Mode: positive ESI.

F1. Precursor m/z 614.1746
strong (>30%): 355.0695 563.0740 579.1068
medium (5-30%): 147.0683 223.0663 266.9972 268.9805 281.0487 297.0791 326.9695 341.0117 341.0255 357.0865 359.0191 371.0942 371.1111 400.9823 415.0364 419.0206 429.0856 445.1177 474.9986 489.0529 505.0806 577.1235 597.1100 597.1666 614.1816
No confident match or formula. tR 225 s.

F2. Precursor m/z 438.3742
strong (>30%): 89.0595 149.0218 239.1482 [C10H23O6+ (C13H29N lost)] 296.1944 314.2054 375.3214 378.2021 421.3494 [C23H49O6+ (NH3 lost)]
medium (5-30%): 59.0621 67.0562 89.0660 133.0882 149.0973 165.1256 177.1092 396.2330 403.2450
Ion formula C23H52NO6+; adduct and structure open. Likely class: Organooxygen compounds. tR 135 s.

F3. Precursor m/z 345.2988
strong (>30%): 253.2532 [C17H33O+ (C3H8O3 lost)] 327.2876 [C20H39O3+ (H2O lost)]
medium (5-30%): 57.0725 67.0555 71.0864 [C5H11+] 95.0856 [C7H11+] 123.1162 [C9H15+] 271.2618 [C17H35O2+ (C3H6O2 lost)] 328.0831 345.2985 [precursor]
weak (<5%): 85.1015 [C6H13+] 109.1012 [C8H13+] 235.2393
Ion formula C20H41O4+; adduct and structure open. Likely class: Glycerolipids. tR 193 s.

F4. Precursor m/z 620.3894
strong (>30%): 620.3905 [precursor]
medium (5-30%): 184.0728 [C5H15NO4P+]
weak (<5%): 104.1062 [C5H14NO+] 124.9978 321.2149 560.3035 560.3586 578.3795 585.1638
Ion formula C31H59NO9P+; adduct and structure open. Likely class: Glycerophospholipids. tR 113 s.

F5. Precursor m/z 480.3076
strong (>30%): 339.2907 [C21H39O3+ (C2H8NO4P lost)] 480.3108 [precursor]
medium (5-30%): 207.0337 223.0621 281.0535 297.0831 371.1059 463.1344
weak (<5%): 324.9848 445.1301 445.3385 463.3477
Lipid: LPE 18:1 (C23H46NO7P, [M+H]+). tR 107 s.

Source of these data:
Study design: Plasma lipidomics of patients with metabolic syndrome across several clinic visits, compared with control subjects. Pooled plasma, experiment pools and lipid standards serve as quality controls.
Sample metadata: run type: pooled QC
Data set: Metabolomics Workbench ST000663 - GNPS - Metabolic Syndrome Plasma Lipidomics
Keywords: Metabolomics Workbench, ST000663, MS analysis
